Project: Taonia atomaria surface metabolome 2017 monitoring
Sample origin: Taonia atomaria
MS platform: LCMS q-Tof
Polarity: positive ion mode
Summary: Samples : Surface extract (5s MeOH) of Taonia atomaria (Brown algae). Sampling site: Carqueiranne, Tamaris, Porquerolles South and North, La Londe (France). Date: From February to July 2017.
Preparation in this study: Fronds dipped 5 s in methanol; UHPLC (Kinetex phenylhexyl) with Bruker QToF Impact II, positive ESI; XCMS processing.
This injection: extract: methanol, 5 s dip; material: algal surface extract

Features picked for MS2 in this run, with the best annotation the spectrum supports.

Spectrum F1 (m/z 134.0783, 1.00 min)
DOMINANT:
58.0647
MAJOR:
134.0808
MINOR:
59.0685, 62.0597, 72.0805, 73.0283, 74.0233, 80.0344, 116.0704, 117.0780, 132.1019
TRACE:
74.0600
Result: C5H12NO3+; most likely C5H11NO3 as [M+H]+. No structure assigned.
Fragment ions: 134.0808 precursor | 116.0704 C5H10NO2+ | 80.0344 CH6NO3+ | 74.0233 C2H4NO2+ | 73.0283 C3H5O2+ | 72.0805 C4H10N+ | 62.0597 C2H8NO+ | 58.0647 C3H8N+

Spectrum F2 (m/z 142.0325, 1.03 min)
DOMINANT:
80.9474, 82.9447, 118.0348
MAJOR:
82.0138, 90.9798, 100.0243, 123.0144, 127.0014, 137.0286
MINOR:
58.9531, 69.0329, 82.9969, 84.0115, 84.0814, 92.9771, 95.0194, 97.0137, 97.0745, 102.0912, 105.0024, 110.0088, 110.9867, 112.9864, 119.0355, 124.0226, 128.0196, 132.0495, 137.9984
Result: No annotation.

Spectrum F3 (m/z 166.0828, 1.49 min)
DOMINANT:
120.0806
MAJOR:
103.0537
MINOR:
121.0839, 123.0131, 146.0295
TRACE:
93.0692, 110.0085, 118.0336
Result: C9H12NO2+; most likely C9H11NO2 as [M+H]+. No structure assigned.
Fragment ions: 120.0806 C8H10N+ | 103.0537 C8H7+

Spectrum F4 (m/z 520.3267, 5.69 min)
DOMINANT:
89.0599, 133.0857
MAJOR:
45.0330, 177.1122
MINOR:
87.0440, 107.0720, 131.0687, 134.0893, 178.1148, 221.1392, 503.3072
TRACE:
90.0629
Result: undecaethylene glycol, OCCOCCOCCOCCOCCOCCOCCOCCOCCOCCOCCO; C22H46O12, [M+NH4]+. No standard was run. Class: Organooxygen compounds.
Ranked candidates for C22H46O12 [M+NH4]+: 94% undecaethylene glycol, OCCOCCOCCOCCOCCOCCOCCOCCOCCOCCOCCO | 6% other
Fragment ions: 503.3072 C22H47O12+ | 221.1392 C10H21O5+ (piece *CCOCCOCCOCCOCCO) | 177.1122 C8H17O4+ (piece *CCOCCOCCOCCO) | 133.0857 C6H13O3+ (piece *CCOCCOCCO) | 89.0599 C4H9O2+ (piece *CCOCCO) | 87.0440 C4H7O2+ | 45.0330 C2H5O+

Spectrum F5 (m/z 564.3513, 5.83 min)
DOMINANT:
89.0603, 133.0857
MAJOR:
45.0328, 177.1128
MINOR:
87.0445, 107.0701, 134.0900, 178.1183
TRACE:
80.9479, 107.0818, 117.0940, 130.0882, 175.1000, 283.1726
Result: dodecaethylene glycol, OCCOCCOCCOCCOCCOCCOCCOCCOCCOCCOCCOCCO; C24H50O13, [M+NH4]+. No standard was run. Class: Organooxygen compounds.
Ranked candidates for C24H50O13 [M+NH4]+: 94% dodecaethylene glycol, OCCOCCOCCOCCOCCOCCOCCOCCOCCOCCOCCOCCO | 6% other
Fragment ions: 177.1128 C8H17O4+ (piece *CCOCCOCCOCCO) | 133.0857 C6H13O3+ (piece *CCOCCOCCO) | 107.0701 C4H11O3+ (piece *OCCOCCO) | 89.0603 C4H9O2+ (piece *CCOCCO) | 87.0445 C4H7O2+ | 45.0328 C2H5O+

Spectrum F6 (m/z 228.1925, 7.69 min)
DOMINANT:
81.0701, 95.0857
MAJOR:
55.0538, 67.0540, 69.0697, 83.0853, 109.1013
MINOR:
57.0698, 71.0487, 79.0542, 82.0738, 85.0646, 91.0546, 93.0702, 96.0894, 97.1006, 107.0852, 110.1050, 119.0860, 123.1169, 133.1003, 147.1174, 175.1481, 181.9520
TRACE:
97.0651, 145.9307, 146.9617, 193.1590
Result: Ion formula C13H26NO2+; adduct and structure open.
Fragment ions: 175.1481 C13H19+ | 147.1174 C11H15+ | 133.1003 C10H13+ | 123.1169 C9H15+ | 119.0860 C9H11+ | 109.1013 C8H13+ | 107.0852 C8H11+ | 97.1006 C7H13+ | 95.0857 C7H11+ | 93.0702 C7H9+ | 91.0546 C7H7+ | 85.0646 C5H9O+ | 83.0853 C6H11+ | 81.0701 C6H9+ | 79.0542 C6H7+ | 71.0487 C4H7O+ | 69.0697 C5H9+ | 67.0540 C5H7+ | 57.0698 C4H9+ | 55.0538 C4H7+

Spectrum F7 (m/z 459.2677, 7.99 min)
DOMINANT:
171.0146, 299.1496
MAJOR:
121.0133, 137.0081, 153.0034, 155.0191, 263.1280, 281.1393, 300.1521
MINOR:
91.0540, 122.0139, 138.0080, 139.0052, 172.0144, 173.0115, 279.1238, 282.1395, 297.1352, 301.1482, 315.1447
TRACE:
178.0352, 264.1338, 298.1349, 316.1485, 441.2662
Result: Not annotated.

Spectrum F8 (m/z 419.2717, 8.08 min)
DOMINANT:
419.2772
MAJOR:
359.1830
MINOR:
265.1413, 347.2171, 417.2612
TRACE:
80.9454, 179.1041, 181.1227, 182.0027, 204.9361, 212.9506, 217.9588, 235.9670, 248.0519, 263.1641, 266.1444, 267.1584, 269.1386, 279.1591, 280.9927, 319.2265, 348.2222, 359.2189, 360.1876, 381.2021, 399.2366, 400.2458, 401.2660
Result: Unassigned.

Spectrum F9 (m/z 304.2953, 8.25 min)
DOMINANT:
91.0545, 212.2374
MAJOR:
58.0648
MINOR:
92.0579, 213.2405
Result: [M]+ of C21H38N: Benzododecinium, CCCCCCCCCCCC[N+](C)(C)Cc1ccccc1, or an isomer much like it. Class: Benzene and substituted derivatives.
Ranked candidates for C21H38N [M]+: 96% Benzododecinium, CCCCCCCCCCCC[N+](C)(C)Cc1ccccc1 | 4% other
Fragment ions: 212.2374 C14H30N+ | 91.0545 C7H7+ | 58.0648 C3H8N+

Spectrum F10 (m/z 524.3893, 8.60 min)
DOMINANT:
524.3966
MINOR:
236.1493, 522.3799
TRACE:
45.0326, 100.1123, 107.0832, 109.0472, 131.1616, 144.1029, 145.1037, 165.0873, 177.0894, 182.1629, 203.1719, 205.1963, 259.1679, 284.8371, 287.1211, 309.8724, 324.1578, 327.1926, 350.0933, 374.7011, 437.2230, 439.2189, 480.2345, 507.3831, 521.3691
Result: [M+H]+ of LDGTS 20:3, C30H53NO6 (rule-based lipid annotation).
Fragment ions: 524.3966 precursor | 259.1679 C17H23O2+ | 236.1493 C10H22NO5+ | 100.1123 C6H14N+ | 45.0326 C2H5O+

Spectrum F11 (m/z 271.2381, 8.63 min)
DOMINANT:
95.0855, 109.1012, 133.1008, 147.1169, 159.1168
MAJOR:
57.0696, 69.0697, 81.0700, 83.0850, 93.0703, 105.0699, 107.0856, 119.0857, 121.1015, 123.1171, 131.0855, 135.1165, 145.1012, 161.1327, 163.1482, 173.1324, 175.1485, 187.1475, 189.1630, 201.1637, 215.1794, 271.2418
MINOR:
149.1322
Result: Ion formula C20H31+; adduct and structure open.
Fragment ions: 271.2418 precursor | 215.1794 C16H23+ | 201.1637 C15H21+ | 189.1630 C14H21+ | 187.1475 C14H19+ | 175.1485 C13H19+ | 173.1324 C13H17+ | 163.1482 C12H19+ | 161.1327 C12H17+ | 159.1168 C12H15+ | 149.1322 C11H17+ | 147.1169 C11H15+ | 145.1012 C11H13+ | 135.1165 C10H15+ | 133.1008 C10H13+ | 131.0855 C10H11+ | 123.1171 C9H15+ | 121.1015 C9H13+ | 119.0857 C9H11+ | 109.1012 C8H13+ | 107.0856 C8H11+ | 105.0699 C8H9+ | 95.0855 C7H11+ | 93.0703 C7H9+ | 83.0850 C6H11+ | 81.0700 C6H9+ | 69.0697 C5H9+ | 57.0696 C4H9+

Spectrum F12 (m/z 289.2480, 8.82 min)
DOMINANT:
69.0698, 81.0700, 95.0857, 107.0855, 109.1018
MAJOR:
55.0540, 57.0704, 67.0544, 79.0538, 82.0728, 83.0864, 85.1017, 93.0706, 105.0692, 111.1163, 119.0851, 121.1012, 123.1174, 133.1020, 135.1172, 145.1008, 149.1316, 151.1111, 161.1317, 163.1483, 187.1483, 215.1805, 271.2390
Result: Ion formula C20H33O+; adduct and structure open.
Fragment ions: 215.1805 C16H23+ | 187.1483 C14H19+ | 163.1483 C12H19+ | 161.1317 C12H17+ | 151.1111 C10H15O+ | 149.1316 C11H17+ | 145.1008 C11H13+ | 135.1172 C10H15+ | 133.1020 C10H13+ | 123.1174 C9H15+ | 121.1012 C9H13+ | 119.0851 C9H11+ | 111.1163 C8H15+ | 109.1018 C8H13+ | 107.0855 C8H11+ | 105.0692 C8H9+ | 95.0857 C7H11+ | 93.0706 C7H9+ | 85.1017 C6H13+ | 83.0864 C6H11+ | 81.0700 C6H9+ | 79.0538 C6H7+ | 69.0698 C5H9+ | 67.0544 C5H7+ | 57.0704 C4H9+ | 55.0540 C4H7+

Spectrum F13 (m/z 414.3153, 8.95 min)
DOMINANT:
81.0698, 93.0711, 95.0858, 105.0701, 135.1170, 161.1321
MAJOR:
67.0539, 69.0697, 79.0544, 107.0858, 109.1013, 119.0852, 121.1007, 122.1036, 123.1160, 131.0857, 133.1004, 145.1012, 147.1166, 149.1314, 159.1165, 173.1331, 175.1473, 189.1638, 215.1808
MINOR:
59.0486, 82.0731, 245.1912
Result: C23H44NO5+; most likely C23H40O5 as [M+NH4]+. No structure assigned. Class: Prenol lipids.
Fragment ions: 189.1638 C14H21+ | 175.1473 C13H19+ | 173.1331 C13H17+ | 161.1321 C12H17+ | 159.1165 C12H15+ | 149.1314 C11H17+ | 147.1166 C11H15+ | 145.1012 C11H13+ | 135.1170 C10H15+ | 133.1004 C10H13+ | 131.0857 C10H11+ | 123.1160 C9H15+ | 121.1007 C9H13+ | 119.0852 C9H11+ | 109.1013 C8H13+ | 107.0858 C8H11+ | 105.0701 C8H9+ | 95.0858 C7H11+ | 81.0698 C6H9+ | 79.0544 C6H7+ | 69.0697 C5H9+ | 67.0539 C5H7+ | 59.0486 C3H7O+

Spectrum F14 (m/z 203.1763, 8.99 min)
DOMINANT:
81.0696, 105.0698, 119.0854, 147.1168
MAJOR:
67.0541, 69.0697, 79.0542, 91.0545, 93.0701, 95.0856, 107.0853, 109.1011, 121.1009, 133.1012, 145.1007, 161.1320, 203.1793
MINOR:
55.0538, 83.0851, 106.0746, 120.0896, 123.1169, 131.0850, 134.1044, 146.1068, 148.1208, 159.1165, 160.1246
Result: Ion formula C15H23+; adduct and structure open.
Fragment ions: 203.1793 precursor | 161.1320 C12H17+ | 160.1246 C12H16+• | 159.1165 C12H15+ | 147.1168 C11H15+ | 145.1007 C11H13+ | 133.1012 C10H13+ | 131.0850 C10H11+ | 123.1169 C9H15+ | 121.1009 C9H13+ | 119.0854 C9H11+ | 109.1011 C8H13+ | 107.0853 C8H11+ | 105.0698 C8H9+ | 95.0856 C7H11+ | 93.0701 C7H9+ | 91.0545 C7H7+ | 83.0851 C6H11+ | 81.0696 C6H9+ | 79.0542 C6H7+ | 69.0697 C5H9+ | 67.0541 C5H7+ | 55.0538 C4H7+

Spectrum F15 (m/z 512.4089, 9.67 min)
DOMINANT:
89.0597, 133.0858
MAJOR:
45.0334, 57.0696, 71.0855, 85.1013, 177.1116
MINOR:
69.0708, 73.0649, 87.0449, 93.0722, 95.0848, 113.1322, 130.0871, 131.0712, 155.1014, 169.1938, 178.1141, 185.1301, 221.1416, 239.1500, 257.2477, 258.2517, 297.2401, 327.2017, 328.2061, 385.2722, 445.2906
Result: C26H58NO8+; most likely C26H54O8 as [M+NH4]+. No structure assigned. Class: Organooxygen compounds.
Ranked candidates for C26H54O8 [M+NH4]+: 53% Dodecylheptaglycol, CCCCCCCCCCCCOCCOCCOCCOCCOCCOCCOCCO | 47% other
Fragment ions: 327.2017 C14H31O8+ | 257.2477 C16H33O2+ | 239.1500 C10H23O6+ | 177.1116 C8H17O4+ | 133.0858 C6H13O3+ | 113.1322 C8H17+ | 95.0848 C7H11+ | 89.0597 C4H9O2+ | 87.0449 C4H7O2+ | 85.1013 C6H13+ | 73.0649 C4H9O+ | 71.0855 C5H11+ | 69.0708 C5H9+ | 57.0696 C4H9+ | 45.0334 C2H5O+

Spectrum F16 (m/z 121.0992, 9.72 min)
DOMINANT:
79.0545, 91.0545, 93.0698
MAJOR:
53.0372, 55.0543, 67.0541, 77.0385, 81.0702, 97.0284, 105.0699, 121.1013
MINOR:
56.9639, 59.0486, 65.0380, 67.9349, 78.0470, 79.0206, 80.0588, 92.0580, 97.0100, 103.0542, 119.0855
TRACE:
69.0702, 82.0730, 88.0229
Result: Ion formula C9H13+; adduct and structure open.
Fragment ions: 121.1013 precursor | 105.0699 C8H9+ | 93.0698 C7H9+ | 91.0545 C7H7+ | 81.0702 C6H9+ | 79.0545 C6H7+ | 77.0385 C6H5+ | 67.0541 C5H7+ | 65.0380 C5H5+ | 55.0543 C4H7+

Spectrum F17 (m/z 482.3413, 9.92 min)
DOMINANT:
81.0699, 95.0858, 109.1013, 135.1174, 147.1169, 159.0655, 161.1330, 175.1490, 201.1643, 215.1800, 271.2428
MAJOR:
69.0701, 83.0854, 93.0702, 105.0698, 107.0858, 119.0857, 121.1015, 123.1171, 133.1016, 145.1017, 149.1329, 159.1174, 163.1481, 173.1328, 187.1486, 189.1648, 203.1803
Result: C27H48NO6+; most likely C27H44O6 as [M+NH4]+. No structure assigned. Class: Prenol lipids.
Fragment ions: 271.2428 C20H31+ | 215.1800 C16H23+ | 203.1803 C15H23+ | 201.1643 C15H21+ | 189.1648 C14H21+ | 187.1486 C14H19+ | 175.1490 C13H19+ | 173.1328 C13H17+ | 163.1481 C12H19+ | 161.1330 C12H17+ | 159.1174 C12H15+ | 159.0655 C7H11O4+ | 149.1329 C11H17+ | 147.1169 C11H15+ | 145.1017 C11H13+ | 135.1174 C10H15+ | 133.1016 C10H13+ | 123.1171 C9H15+ | 121.1015 C9H13+ | 119.0857 C9H11+ | 109.1013 C8H13+ | 107.0858 C8H11+ | 105.0698 C8H9+ | 95.0858 C7H11+ | 93.0702 C7H9+ | 83.0854 C6H11+ | 81.0699 C6H9+ | 69.0701 C5H9+

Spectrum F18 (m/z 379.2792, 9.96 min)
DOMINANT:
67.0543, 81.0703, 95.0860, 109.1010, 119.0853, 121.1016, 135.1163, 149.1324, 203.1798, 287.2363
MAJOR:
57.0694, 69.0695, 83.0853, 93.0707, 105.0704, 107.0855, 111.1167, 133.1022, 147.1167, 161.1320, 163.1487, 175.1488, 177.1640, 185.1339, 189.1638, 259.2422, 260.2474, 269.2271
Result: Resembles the [M+H]+ spectrum of MG 18:3 (m/z 353.2686); the precursor differs by +C2H2. (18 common, 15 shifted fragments) Ion C23H39O4+, neutral C23H38O4. The scaffold is a hypothesis.
Fragment ions: 287.2363 C20H31O+ | 269.2271 C20H29+ | 203.1798 C15H23+ | 189.1638 C14H21+ | 177.1640 C13H21+ | 175.1488 C13H19+ | 163.1487 C12H19+ | 161.1320 C12H17+ | 149.1324 C11H17+ | 147.1167 C11H15+ | 135.1163 C10H15+ | 121.1016 C9H13+ | 119.0853 C9H11+ | 109.1010 C8H13+ | 107.0855 C8H11+ | 105.0704 C8H9+ | 95.0860 C7H11+ | 93.0707 C7H9+ | 83.0853 C6H11+ | 81.0703 C6H9+ | 69.0695 C5H9+ | 67.0543 C5H7+ | 57.0694 C4H9+

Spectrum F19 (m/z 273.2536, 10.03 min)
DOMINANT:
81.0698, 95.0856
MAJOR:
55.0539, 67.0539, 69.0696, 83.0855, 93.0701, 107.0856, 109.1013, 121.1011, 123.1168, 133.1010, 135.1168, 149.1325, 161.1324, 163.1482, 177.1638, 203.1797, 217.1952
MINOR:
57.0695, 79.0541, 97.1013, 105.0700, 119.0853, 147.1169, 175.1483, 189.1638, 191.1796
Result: Ion formula C20H33+; adduct and structure open.
Fragment ions: 217.1952 C16H25+ | 203.1797 C15H23+ | 191.1796 C14H23+ | 189.1638 C14H21+ | 177.1638 C13H21+ | 175.1483 C13H19+ | 163.1482 C12H19+ | 161.1324 C12H17+ | 149.1325 C11H17+ | 147.1169 C11H15+ | 135.1168 C10H15+ | 133.1010 C10H13+ | 123.1168 C9H15+ | 121.1011 C9H13+ | 119.0853 C9H11+ | 109.1013 C8H13+ | 107.0856 C8H11+ | 105.0700 C8H9+ | 97.1013 C7H13+ | 95.0856 C7H11+ | 93.0701 C7H9+ | 83.0855 C6H11+ | 81.0698 C6H9+ | 79.0541 C6H7+ | 69.0696 C5H9+ | 67.0539 C5H7+ | 57.0695 C4H9+ | 55.0539 C4H7+

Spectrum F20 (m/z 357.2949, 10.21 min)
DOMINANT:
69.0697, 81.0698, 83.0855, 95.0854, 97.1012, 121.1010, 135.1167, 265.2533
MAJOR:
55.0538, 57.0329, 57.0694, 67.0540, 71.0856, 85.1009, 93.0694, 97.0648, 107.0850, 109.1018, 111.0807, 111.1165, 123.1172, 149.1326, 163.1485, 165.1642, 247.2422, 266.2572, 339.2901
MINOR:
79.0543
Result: C21H41O4+; most likely C21H40O4 as [M+H]+. No structure assigned. Class: Glycerolipids.
Fragment ions: 339.2901 C21H39O3+ | 265.2533 C18H33O+ | 247.2422 C18H31+ | 165.1642 C12H21+ | 163.1485 C12H19+ | 149.1326 C11H17+ | 135.1167 C10H15+ | 123.1172 C9H15+ | 121.1010 C9H13+ | 111.1165 C8H15+ | 111.0807 C7H11O+ | 109.1018 C8H13+ | 107.0850 C8H11+ | 97.1012 C7H13+ | 97.0648 C6H9O+ | 95.0854 C7H11+ | 93.0694 C7H9+ | 85.1009 C6H13+ | 83.0855 C6H11+ | 81.0698 C6H9+ | 79.0543 C6H7+ | 71.0856 C5H11+ | 69.0697 C5H9+ | 67.0540 C5H7+ | 57.0694 C4H9+ | 57.0329 C3H5O+ | 55.0538 C4H7+

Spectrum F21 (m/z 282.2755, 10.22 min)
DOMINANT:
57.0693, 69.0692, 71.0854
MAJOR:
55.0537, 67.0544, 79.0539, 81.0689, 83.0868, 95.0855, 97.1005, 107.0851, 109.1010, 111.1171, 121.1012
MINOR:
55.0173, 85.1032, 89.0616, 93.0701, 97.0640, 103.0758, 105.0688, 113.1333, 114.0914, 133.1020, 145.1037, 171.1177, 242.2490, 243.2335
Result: Ion formula C18H36NO+; adduct and structure open.
Fragment ions: 242.2490 C15H32NO+ | 133.1020 C10H13+ | 121.1012 C9H13+ | 114.0914 C6H12NO+ | 113.1333 C8H17+ | 111.1171 C8H15+ | 109.1010 C8H13+ | 107.0851 C8H11+ | 105.0688 C8H9+ | 97.1005 C7H13+ | 97.0640 C6H9O+ | 95.0855 C7H11+ | 93.0701 C7H9+ | 81.0689 C6H9+ | 79.0539 C6H7+ | 71.0854 C5H11+ | 69.0692 C5H9+ | 67.0544 C5H7+ | 57.0693 C4H9+ | 55.0537 C4H7+ | 55.0173 C3H3O+

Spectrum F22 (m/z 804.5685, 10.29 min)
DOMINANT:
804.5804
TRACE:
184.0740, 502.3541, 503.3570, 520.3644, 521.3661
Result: Unknown.
